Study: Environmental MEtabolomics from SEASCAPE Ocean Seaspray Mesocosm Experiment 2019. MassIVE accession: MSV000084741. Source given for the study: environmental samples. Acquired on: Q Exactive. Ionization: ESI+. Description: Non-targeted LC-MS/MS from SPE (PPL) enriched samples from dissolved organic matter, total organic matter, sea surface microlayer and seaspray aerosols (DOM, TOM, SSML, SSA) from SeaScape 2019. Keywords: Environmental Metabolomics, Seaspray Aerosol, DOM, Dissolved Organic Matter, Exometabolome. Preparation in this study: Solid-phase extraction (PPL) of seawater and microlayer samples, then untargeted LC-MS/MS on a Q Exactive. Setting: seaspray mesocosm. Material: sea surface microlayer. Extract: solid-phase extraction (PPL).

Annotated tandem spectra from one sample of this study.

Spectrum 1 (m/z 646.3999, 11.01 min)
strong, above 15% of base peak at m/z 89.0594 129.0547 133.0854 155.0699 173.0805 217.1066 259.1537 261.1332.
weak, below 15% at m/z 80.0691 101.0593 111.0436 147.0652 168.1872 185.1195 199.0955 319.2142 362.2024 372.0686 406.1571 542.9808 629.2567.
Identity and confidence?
Ion C29H60NO14+, likely [M+NH4]+ of C29H56O14; structure open.
Annotated peaks: 89.0594 = C4H9O2+ | 101.0593 = C5H9O2+ | 111.0436 = C6H7O2+ | 129.0547 = C6H9O3+ | 133.0854 = C6H13O3+ | 147.0652 = C6H11O4+ | 155.0699 = C8H11O3+ | 173.0805 = C8H13O4+ | 199.0955 = C10H15O4+ | 217.1066 = C10H17O5+ | 259.1537 = C13H23O5+ | 261.1332 = C12H21O6+
Chance of each structure for C29H56O14 [M+NH4]+: CC(C)OCCOCCOCCOCCOCCOCCOCCOCCOCCOCCOC(=O)CCCCC(=O)O (30%) | not listed (70%)

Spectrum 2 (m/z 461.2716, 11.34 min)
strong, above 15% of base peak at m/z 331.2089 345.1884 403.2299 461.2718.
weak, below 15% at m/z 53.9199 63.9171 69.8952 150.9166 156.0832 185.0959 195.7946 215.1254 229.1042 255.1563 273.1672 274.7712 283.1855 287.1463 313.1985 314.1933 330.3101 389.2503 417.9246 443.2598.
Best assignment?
Ion C21H42NaO9+, likely [M+Na]+ of C21H42O9; structure open.
Annotated peaks: 185.0959 = C13H13O+ | 215.1254 = C9H20NaO4+ | 229.1042 = C9H18NaO5+ | 255.1563 = C12H24NaO4+ | 273.1672 = C12H26NaO5+ | 287.1463 = C12H24NaO6+ | 331.2089 = C15H32NaO6+ | 345.1884 = C15H30NaO7+ | 389.2503 = C18H38NaO7+ (loss of C3H4O2) | 403.2299 = C18H36NaO8+ (loss of C3H6O) | 443.2598 = C21H40NaO8+ (loss of H2O) | 461.2718 = C21H42NaO9+ (precursor)
Chance of each structure for C21H42O9 [M+Na]+: CC(O)COC(C)COC(C)COC(C)COC(C)COC(C)COC(C)C(=O)O (in silico) (8%) | CC(O)COC(C)COC(C)COC(C)COC(C)COC(C)COCCC(=O)O (6%) | CC(=O)COC(C)COC(CO)COC(C)COC(C)COC(C)COC(C)CO (in silico) (5%) | not listed (81%)

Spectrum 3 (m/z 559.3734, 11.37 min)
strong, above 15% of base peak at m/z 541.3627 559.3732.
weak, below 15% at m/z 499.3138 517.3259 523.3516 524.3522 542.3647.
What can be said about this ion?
Ion formula probably C32H51N2O6+.
Annotated peaks: 523.3516 = C32H47N2O4+ (loss of 2 H2O) | 541.3627 = C32H49N2O5+ (loss of H2O) | 559.3732 = C32H51N2O6+ (precursor)
Chance of each structure for C32H50N2O6 [M+H]+: CC1CC(C)CC(C)C(O)C(C#N)=CC=CCC(C2CCCC2C(=O)N2CCOCC2)OC(=O)CC(O)C(C)C1 (12%) | CC1(C)CC(C(CC(=O)O)NC(=O)CON=C2C=C3CCC4C(CCC5(C)C4CCC5(C)O)C3(C)CC2)CCO1 (4%) | not listed (84%)

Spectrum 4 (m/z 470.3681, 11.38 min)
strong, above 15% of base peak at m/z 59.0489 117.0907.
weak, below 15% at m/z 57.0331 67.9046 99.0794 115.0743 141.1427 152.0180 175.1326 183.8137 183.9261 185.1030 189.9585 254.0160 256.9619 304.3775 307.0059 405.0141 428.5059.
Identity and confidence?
Ion C23H52NO8+, likely [M+NH4]+ of C23H48O8; structure open. Likely class: Organooxygen compounds.
Annotated peaks: 57.0331 = C3H5O+ | 59.0489 = C3H7O+ | 99.0794 = C6H11O+ | 115.0743 = C6H11O2+ | 117.0907 = C6H13O2+ | 175.1326 = C9H19O3+
Chance of each structure for C23H48O8 [M+NH4]+: CCOCC(C)OCC(C)OCC(C)OCC(C)OCC(C)OCC(C)OCC(C)O (19%) | CCOC(C)COC(C)COC(C)COC(C)COC(C)COC(C)COC(C)CO (18%) | not listed (63%)

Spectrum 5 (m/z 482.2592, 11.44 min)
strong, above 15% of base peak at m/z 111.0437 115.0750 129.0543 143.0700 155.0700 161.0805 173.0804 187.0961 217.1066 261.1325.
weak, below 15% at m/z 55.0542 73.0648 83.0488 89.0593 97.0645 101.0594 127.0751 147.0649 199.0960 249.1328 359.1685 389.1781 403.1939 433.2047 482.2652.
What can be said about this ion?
Ion C21H40NO11+, likely [M+NH4]+ of C21H36O11; structure open.
Annotated peaks: 83.0488 = C5H7O+ | 111.0437 = C6H7O2+ | 115.0750 = C6H11O2+ | 129.0543 = C6H9O3+ | 143.0700 = C7H11O3+ | 155.0700 = C8H11O3+ | 161.0805 = C7H13O4+ | 173.0804 = C8H13O4+ | 187.0961 = C9H15O4+ | 199.0960 = C10H15O4+ | 217.1066 = C10H17O5+ | 261.1325 = C12H21O6+

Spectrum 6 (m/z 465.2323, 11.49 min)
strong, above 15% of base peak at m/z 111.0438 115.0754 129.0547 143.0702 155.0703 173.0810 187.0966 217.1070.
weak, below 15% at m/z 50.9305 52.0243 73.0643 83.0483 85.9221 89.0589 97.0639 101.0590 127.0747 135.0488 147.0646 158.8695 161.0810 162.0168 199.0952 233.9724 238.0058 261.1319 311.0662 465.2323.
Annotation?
Ion C21H37O11+, likely [M+H]+ of C21H36O11; structure open.
Annotated peaks: 83.0483 = C5H7O+ | 97.0639 = C6H9O+ | 101.0590 = C5H9O2+ | 111.0438 = C6H7O2+ | 115.0754 = C6H11O2+ | 129.0547 = C6H9O3+ | 143.0702 = C7H11O3+ | 155.0703 = C8H11O3+ | 161.0810 = C7H13O4+ | 173.0810 = C8H13O4+ | 187.0966 = C9H15O4+ | 199.0952 = C10H15O4+ | 217.1070 = C10H17O5+ | 261.1319 = C12H21O6+ | 465.2323 = C21H37O11+ (precursor)

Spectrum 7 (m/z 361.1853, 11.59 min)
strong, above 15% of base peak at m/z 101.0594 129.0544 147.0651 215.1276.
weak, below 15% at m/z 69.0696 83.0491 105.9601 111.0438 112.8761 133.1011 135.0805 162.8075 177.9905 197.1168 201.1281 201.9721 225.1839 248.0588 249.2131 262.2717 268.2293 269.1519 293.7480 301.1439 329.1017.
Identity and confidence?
Ion C17H29O8+, likely [M+H]+ of C17H28O8; structure open.
Annotated peaks: 69.0696 = C5H9+ | 101.0594 = C5H9O2+ | 111.0438 = C6H7O2+ | 129.0544 = C6H9O3+ | 147.0651 = C6H11O4+ | 215.1276 = C11H19O4+
Chance of each structure for C17H28O8 [M+H]+: CC(C)(COC(=O)CCCCC(=O)O)COC(=O)CCCCC(=O)O (46%) | 6-[5-(5-carboxypentanoyloxy)pentoxy]-6-oxohexanoic acid, O=C(O)CCCCC(=O)OCCCCCOC(=O)CCCCC(=O)O (10%) | 6-[3-(5-carboxypentanoyloxy)pentoxy]-6-oxohexanoic acid, CCC(CCOC(=O)CCCCC(=O)O)OC(=O)CCCCC(=O)O (9%) | 6-[2-(5-carboxypentanoyloxy)pentoxy]-6-oxohexanoic acid, CCCC(COC(=O)CCCCC(=O)O)OC(=O)CCCCC(=O)O (5%) | 6-[4-(5-carboxypentanoyloxy)pentoxy]-6-oxohexanoic acid, CC(CCCOC(=O)CCCCC(=O)O)OC(=O)CCCCC(=O)O (4%) | not listed (26%)

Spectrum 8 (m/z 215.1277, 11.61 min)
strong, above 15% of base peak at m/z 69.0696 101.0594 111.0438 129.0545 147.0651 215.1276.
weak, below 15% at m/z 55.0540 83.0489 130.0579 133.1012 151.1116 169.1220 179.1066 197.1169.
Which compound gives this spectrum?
Ion formula C11H19O4+; adduct and structure open.
Annotated peaks: 69.0696 = C5H9+ | 83.0489 = C5H7O+ | 101.0594 = C5H9O2+ | 111.0438 = C6H7O2+ | 129.0545 = C6H9O3+ (loss of C5H10O) | 147.0651 = C6H11O4+ (loss of C5H8) | 215.1276 = C11H19O4+ (precursor)

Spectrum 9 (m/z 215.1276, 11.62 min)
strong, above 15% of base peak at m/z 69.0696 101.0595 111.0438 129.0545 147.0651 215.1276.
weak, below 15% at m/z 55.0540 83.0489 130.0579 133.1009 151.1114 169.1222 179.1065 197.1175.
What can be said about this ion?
Ion formula C11H19O4+; adduct and structure open.
Annotated peaks: 69.0696 = C5H9+ | 83.0489 = C5H7O+ | 101.0595 = C5H9O2+ | 111.0438 = C6H7O2+ | 129.0545 = C6H9O3+ (loss of C5H10O) | 147.0651 = C6H11O4+ (loss of C5H8) | 215.1276 = C11H19O4+ (precursor)

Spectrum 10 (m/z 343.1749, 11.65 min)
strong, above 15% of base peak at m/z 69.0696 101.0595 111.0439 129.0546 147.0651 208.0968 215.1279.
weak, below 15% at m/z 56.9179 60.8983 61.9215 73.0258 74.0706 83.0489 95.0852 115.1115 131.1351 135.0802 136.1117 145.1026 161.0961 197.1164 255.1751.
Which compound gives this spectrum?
Ion formula C17H27O7+; adduct and structure open.
Annotated peaks: 69.0696 = C5H9+ | 83.0489 = C5H7O+ | 101.0595 = C5H9O2+ | 111.0439 = C6H7O2+ | 129.0546 = C6H9O3+ | 147.0651 = C6H11O4+ | 197.1164 = C11H17O3+ | 215.1279 = C11H19O4+

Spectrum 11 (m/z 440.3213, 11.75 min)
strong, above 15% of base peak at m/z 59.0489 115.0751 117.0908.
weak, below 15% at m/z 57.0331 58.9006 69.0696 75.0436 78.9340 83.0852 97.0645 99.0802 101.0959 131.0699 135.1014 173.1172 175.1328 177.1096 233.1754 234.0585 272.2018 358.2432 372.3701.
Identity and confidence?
Ion C21H46NO8+, likely [M+NH4]+ of C21H42O8; structure open. Likely class: Organooxygen compounds.
Annotated peaks: 57.0331 = C3H5O+ | 59.0489 = C3H7O+ | 97.0645 = C6H9O+ | 99.0802 = C6H11O+ | 115.0751 = C6H11O2+ | 117.0908 = C6H13O2+ | 175.1328 = C9H19O3+
Chance of each structure for C21H42O8 [M+NH4]+: CC(O)COC(C)COC(C)COC(C)COC(C)COC(C)COCC1CO1 (in silico) (10%) | CC(=O)COC(C)COC(C)COC(C)COC(C)COC(C)COC(C)CO (in silico) (3%) | not listed (87%)

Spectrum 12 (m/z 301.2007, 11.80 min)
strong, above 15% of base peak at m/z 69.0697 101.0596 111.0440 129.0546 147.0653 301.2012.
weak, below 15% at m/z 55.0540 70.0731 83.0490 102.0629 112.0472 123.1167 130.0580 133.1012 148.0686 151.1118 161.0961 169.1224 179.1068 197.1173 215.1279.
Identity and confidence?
Ion formula C16H29O5+; adduct and structure open.
Annotated peaks: 69.0697 = C5H9+ | 83.0490 = C5H7O+ | 101.0596 = C5H9O2+ | 111.0440 = C6H7O2+ | 129.0546 = C6H9O3+ | 147.0653 = C6H11O4+ | 151.1118 = C10H15O+ | 197.1173 = C11H17O3+ | 215.1279 = C11H19O4+ (loss of C5H10O) | 301.2012 = C16H29O5+ (precursor)
